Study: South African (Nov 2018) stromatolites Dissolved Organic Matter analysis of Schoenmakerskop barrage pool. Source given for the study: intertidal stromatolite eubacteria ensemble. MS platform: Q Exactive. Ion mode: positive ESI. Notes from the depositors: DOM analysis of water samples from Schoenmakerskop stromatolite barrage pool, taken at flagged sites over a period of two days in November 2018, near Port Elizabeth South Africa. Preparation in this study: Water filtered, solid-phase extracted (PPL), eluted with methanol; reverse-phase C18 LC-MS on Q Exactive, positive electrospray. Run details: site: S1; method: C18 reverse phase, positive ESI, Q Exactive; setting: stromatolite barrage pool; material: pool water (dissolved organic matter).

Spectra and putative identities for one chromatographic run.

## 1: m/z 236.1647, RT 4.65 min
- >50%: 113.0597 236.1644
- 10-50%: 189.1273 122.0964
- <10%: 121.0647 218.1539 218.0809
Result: C14H22NO2+; most likely C14H21NO2 as [M+H]+. No structure assigned.
Peak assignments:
113.0597 C6H9O2+
121.0647 C8H9O+
122.0964 C8H12N+
189.1273 C13H17O+
218.1539 C14H20NO+
236.1644 precursor
Possible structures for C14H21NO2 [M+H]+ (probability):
N-Bisdesmethyl Tramadol, COc1cccc(C2(O)CCCCC2CN)c1 (0.33)
not listed (0.67)

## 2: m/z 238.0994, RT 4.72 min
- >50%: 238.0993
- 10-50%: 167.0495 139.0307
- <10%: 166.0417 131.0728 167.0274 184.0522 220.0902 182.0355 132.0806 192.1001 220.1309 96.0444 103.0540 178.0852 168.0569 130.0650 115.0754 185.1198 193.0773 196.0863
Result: Ion formula C13H17ClNO+; adduct and structure open.
Peak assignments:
96.0444 C5H6NO+
103.0540 C8H7+
130.0650 C9H8N+
131.0728 C9H9N+•
132.0806 C9H10N+
139.0307 C8H8Cl+
166.0417 C9H9ClN+
167.0495 C9H10ClN+•
168.0569 C9H11ClN+
184.0522 C9H11ClNO+
193.0773 C12H14Cl+
238.0993 precursor

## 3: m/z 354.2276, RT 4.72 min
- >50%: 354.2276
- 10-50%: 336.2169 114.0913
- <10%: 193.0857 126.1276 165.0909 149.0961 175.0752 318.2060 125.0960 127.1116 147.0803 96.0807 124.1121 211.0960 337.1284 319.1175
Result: C19H32NO5+; most likely C19H31NO5 as [M+H]+. No structure assigned.
Peak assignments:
96.0807 C6H10N+
114.0913 C6H12NO+
125.0960 C8H13O+
126.1276 C8H16N+
127.1116 C8H15O+
147.0803 C10H11O+
149.0961 C10H13O+
165.0909 C10H13O2+
175.0752 C11H11O2+
193.0857 C11H13O3+
318.2060 C19H28NO3+
336.2169 C19H30NO4+
354.2276 precursor

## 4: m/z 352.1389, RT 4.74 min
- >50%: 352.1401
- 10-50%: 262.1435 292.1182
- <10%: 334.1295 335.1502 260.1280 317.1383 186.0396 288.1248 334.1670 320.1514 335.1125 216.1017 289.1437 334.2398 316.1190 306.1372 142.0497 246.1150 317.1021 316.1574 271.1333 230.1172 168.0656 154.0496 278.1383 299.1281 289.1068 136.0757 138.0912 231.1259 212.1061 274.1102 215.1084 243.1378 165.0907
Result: Ion formula C17H22NO7+; adduct and structure open.
Peak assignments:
136.0757 C8H10NO+
138.0912 C8H12NO+
142.0497 C6H8NO3+
154.0496 C7H8NO3+
165.0907 C10H13O2+
168.0656 C8H10NO3+
186.0396 C7H8NO5+
212.1061 C14H14NO+
216.1017 C13H14NO2+
230.1172 C14H16NO2+
231.1259 C14H17NO2+•
243.1378 C16H19O2+
260.1280 C15H18NO3+
262.1435 C15H20NO3+
278.1383 C15H20NO4+
289.1068 C16H17O5+
292.1182 C15H18NO5+
316.1190 C17H18NO5+
317.1021 C17H17O6+
334.1295 C17H20NO6+
335.1125 C17H19O7+
352.1401 precursor

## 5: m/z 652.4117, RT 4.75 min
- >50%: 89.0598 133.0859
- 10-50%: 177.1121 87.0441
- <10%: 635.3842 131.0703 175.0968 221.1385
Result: Tentative: HO-PEG14-OH (C28H58O15, [M+NH4]+), OCCOCCOCCOCCOCCOCCOCCOCCOCCOCCOCCOCCOCCOCCO, or a close isomer.
Peak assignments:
87.0441 C4H7O2+
89.0598 C4H9O2+
131.0703 C6H11O3+
133.0859 C6H13O3+
175.0968 C8H15O4+
177.1121 C8H17O4+
221.1385 C10H21O5+

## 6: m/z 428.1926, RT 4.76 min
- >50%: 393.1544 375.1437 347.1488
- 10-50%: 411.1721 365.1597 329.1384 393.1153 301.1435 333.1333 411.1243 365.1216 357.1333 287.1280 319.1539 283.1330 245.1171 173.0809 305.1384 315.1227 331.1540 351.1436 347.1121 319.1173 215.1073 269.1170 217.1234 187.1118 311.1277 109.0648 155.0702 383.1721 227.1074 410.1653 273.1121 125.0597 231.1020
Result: C20H30NO9+; most likely C20H26O9 as [M+NH4]+. No structure assigned.
Peak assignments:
109.0648 C7H9O+
125.0597 C7H9O2+
155.0702 C8H11O3+
173.0809 C8H13O4+
187.1118 C13H15O+
215.1073 C14H15O2+
227.1074 C15H15O2+
231.1020 C14H15O3+
245.1171 C15H17O3+
269.1170 C17H17O3+
283.1330 C18H19O3+
287.1280 C17H19O4+
301.1435 C18H21O4+
305.1384 C17H21O5+
311.1277 C19H19O4+
315.1227 C18H19O5+
319.1173 C17H19O6+
319.1539 C18H23O5+
329.1384 C19H21O5+
331.1540 C19H23O5+
333.1333 C18H21O6+
347.1121 C18H19O7+
347.1488 C19H23O6+
351.1436 C18H23O7+
357.1333 C20H21O6+
365.1597 C19H25O7+
375.1437 C20H23O7+
393.1544 C20H25O8+

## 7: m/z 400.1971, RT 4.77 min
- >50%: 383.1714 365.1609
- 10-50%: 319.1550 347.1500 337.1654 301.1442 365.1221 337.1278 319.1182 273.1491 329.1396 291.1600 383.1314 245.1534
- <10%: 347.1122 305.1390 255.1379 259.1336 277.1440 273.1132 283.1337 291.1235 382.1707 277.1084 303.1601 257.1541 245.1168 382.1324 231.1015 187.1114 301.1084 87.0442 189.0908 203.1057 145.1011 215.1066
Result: C19H30NO8+; most likely C19H26O8 as [M+NH4]+. No structure assigned.
Peak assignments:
87.0442 C4H7O2+
145.1011 C11H13+
187.1114 C13H15O+
189.0908 C12H13O2+
203.1057 C13H15O2+
215.1066 C14H15O2+
245.1534 C16H21O2+
255.1379 C17H19O2+
257.1541 C17H21O2+
259.1336 C16H19O3+
273.1491 C17H21O3+
277.1440 C16H21O4+
283.1337 C18H19O3+
291.1235 C16H19O5+
291.1600 C17H23O4+
301.1442 C18H21O4+
303.1601 C18H23O4+
305.1390 C17H21O5+
319.1182 C17H19O6+
319.1550 C18H23O5+
337.1278 C17H21O7+
337.1654 C18H25O6+
347.1500 C19H23O6+
383.1714 C19H27O8+

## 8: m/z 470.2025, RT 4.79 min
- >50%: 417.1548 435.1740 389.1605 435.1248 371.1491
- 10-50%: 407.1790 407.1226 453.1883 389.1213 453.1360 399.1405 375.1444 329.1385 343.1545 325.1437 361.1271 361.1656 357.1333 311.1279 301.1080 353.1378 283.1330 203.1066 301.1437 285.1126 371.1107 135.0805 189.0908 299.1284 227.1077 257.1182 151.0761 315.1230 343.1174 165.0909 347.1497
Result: Ion formula C22H32NO10+; adduct and structure open.
Peak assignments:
135.0805 C9H11O+
151.0761 C9H11O2+
165.0909 C10H13O2+
189.0908 C12H13O2+
203.1066 C13H15O2+
301.1437 C18H21O4+
311.1279 C19H19O4+
325.1437 C20H21O4+
329.1385 C19H21O5+
343.1174 C19H19O6+
343.1545 C20H23O5+
347.1497 C19H23O6+
353.1378 C21H21O5+
357.1333 C20H21O6+
361.1271 C19H21O7+
361.1656 C20H25O6+
371.1491 C21H23O6+
375.1444 C20H23O7+
389.1605 C21H25O7+
407.1790 C17H29NO10+•
417.1548 C22H25O8+

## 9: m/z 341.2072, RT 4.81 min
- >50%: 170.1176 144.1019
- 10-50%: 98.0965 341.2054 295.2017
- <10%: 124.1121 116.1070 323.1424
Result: Perindoprilat, CCCC(NC(C)C(=O)N1C(C(=O)O)CC2CCCCC21)C(=O)O or a close isomer (C17H28N2O5, [M+H]+). Class: Carboxylic acids and derivatives.
Peak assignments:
98.0965 C6H12N+
116.1070 C6H14NO+
124.1121 C8H14N+
144.1019 C7H14NO2+
170.1176 C9H16NO2+
295.2017 C16H27N2O3+
341.2054 precursor
Possible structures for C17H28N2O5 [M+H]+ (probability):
Perindoprilat, CCCC(NC(C)C(=O)N1C(C(=O)O)CC2CCCCC21)C(=O)O (0.98)
not listed (0.02)

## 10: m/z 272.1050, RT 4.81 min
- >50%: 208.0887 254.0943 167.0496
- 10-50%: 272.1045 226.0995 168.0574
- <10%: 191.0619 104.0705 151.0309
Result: C13H19ClNO3+; most likely C13H18ClNO3 as [M+H]+. No structure assigned. Class: Carboxylic acids and derivatives.
Peak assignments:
167.0496 C9H10ClN+•
168.0574 C9H11ClN+
208.0887 C12H15ClN+
226.0995 C12H17ClNO+
254.0943 C13H17ClNO2+
272.1045 precursor
Possible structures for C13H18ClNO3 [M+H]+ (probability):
CCC(NC(C)C(O)c1ccc(Cl)cc1)C(=O)O (0.47)
CCC(NCC(O)c1ccc(Cl)c(C)c1)C(=O)O (0.03)
not listed (0.50)

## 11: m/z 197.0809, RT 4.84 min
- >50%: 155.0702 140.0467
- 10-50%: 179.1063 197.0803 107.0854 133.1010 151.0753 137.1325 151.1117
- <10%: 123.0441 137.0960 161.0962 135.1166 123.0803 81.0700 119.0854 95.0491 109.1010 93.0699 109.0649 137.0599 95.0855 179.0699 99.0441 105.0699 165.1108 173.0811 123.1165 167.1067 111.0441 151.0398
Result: C10H13O4+; most likely C10H12O4 as [M+H]+. No structure assigned.
Peak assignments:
81.0700 C6H9+
93.0699 C7H9+
95.0491 C6H7O+
95.0855 C7H11+
99.0441 C5H7O2+
105.0699 C8H9+
107.0854 C8H11+
109.0649 C7H9O+
109.1010 C8H13+
119.0854 C9H11+
123.0441 C7H7O2+
123.0803 C8H11O+
137.0599 C8H9O2+
140.0467 C7H8O3+•
151.0753 C9H11O2+
155.0702 C8H11O3+
179.0699 C10H11O3+
197.0803 precursor
Possible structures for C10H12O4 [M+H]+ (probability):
3',5'-Dimethoxy-4'-hydroxyacetophenone, COc1cc(C(C)=O)cc(OC)c1O (0.15)
1-(3-hydroxy-4,5-dimethoxyphenyl)ethanone, COc1cc(C(C)=O)cc(O)c1OC (0.04)
not listed (0.81)

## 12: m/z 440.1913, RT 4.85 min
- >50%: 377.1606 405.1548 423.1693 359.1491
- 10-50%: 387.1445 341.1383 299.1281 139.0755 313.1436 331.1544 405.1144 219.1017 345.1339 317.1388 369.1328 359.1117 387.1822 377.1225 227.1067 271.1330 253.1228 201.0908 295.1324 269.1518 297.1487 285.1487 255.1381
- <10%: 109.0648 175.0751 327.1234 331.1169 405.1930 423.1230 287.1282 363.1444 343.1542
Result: C21H30NO9+; most likely C21H26O9 as [M+NH4]+. No structure assigned.
Peak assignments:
109.0648 C7H9O+
139.0755 C8H11O2+
175.0751 C11H11O2+
201.0908 C13H13O2+
219.1017 C13H15O3+
227.1067 C15H15O2+
255.1381 C17H19O2+
271.1330 C17H19O3+
285.1487 C18H21O3+
287.1282 C17H19O4+
295.1324 C19H19O3+
297.1487 C19H21O3+
299.1281 C18H19O4+
313.1436 C19H21O4+
317.1388 C18H21O5+
327.1234 C19H19O5+
331.1169 C18H19O6+
331.1544 C19H23O5+
341.1383 C20H21O5+
343.1542 C20H23O5+
345.1339 C19H21O6+
359.1117 C19H19O7+
359.1491 C20H23O6+
363.1444 C19H23O7+
369.1328 C21H21O6+
377.1225 C19H21O8+
377.1606 C20H25O7+
387.1445 C21H23O7+
405.1548 C21H25O8+

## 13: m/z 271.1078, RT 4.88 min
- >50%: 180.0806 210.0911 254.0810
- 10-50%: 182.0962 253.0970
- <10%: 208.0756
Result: Putatively 10,11-Dihydro-10,11-dihydroxycarbamazepine (C15H14N2O3, [M+H]+): c1cccc2c1N(C(N)=O)c1ccccc1C(O)C2O.
Peak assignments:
180.0806 C13H10N+
182.0962 C13H12N+
208.0756 C14H10NO+
210.0911 C14H12NO+
253.0970 C15H13N2O2+
254.0810 C15H12NO3+

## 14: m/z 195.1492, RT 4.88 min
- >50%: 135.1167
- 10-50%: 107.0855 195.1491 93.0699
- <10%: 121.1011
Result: Ion formula C11H19N2O+; adduct and structure open.
Peak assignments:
93.0699 C7H9+
107.0855 C8H11+
135.1167 C10H15+
195.1491 precursor

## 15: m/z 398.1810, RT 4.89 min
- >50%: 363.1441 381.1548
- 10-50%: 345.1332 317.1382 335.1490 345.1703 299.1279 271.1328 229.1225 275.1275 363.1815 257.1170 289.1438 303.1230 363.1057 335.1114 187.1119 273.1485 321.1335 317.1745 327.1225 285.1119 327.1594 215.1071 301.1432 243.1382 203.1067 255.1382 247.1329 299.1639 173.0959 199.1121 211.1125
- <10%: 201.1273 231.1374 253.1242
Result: C19H28NO8+; most likely C19H24O8 as [M+NH4]+. No structure assigned.
Peak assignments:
173.0959 C12H13O+
187.1119 C13H15O+
199.1121 C14H15O+
201.1273 C14H17O+
203.1067 C13H15O2+
211.1125 C15H15O+
215.1071 C14H15O2+
229.1225 C15H17O2+
231.1374 C15H19O2+
243.1382 C16H19O2+
247.1329 C15H19O3+
255.1382 C17H19O2+
257.1170 C16H17O3+
271.1328 C17H19O3+
273.1485 C17H21O3+
275.1275 C16H19O4+
285.1119 C17H17O4+
289.1438 C17H21O4+
299.1279 C18H19O4+
301.1432 C18H21O4+
303.1230 C17H19O5+
317.1382 C18H21O5+
321.1335 C17H21O6+
327.1225 C19H19O5+
335.1114 C17H19O7+
335.1490 C18H23O6+
345.1332 C19H21O6+
363.1441 C19H23O7+
381.1548 C19H25O8+

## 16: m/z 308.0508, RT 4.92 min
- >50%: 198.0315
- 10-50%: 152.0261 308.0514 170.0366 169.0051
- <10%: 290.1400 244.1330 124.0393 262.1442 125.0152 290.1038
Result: Level 3: C15H14ClNO2S | [M+H]+ | Clopidogrel carboxylic acid or isomer | O=C(O)C(c1ccccc1Cl)N1CCc2sccc2C1. Belongs to Organic acids and derivatives > Carboxylic acids and derivatives.
Peak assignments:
125.0152 C7H6Cl+
152.0261 C8H7ClN+
169.0051 C8H6ClO2+
170.0366 C8H9ClNO+
198.0315 C9H9ClNO2+
308.0514 precursor

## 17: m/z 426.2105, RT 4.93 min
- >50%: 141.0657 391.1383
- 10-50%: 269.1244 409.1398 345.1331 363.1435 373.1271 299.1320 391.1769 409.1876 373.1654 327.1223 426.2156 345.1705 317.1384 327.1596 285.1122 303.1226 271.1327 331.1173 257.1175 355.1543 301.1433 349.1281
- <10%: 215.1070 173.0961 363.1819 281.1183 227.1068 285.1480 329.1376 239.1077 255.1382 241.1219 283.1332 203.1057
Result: Not annotated.

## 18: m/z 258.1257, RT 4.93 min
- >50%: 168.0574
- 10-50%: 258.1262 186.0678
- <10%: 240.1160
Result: C13H21ClNO2+; most likely C13H20ClNO2 as [M+H]+. No structure assigned. Class: Benzene and substituted derivatives.
Peak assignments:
168.0574 C9H11ClN+
186.0678 C9H13ClNO+
258.1262 precursor
Possible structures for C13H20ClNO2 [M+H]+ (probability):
CC(NC(C)(C)CO)C(O)c1ccc(Cl)cc1 (0.15)
CC(NC(C)(C)CO)C(O)c1cccc(Cl)c1 (0.13)
not listed (0.72)
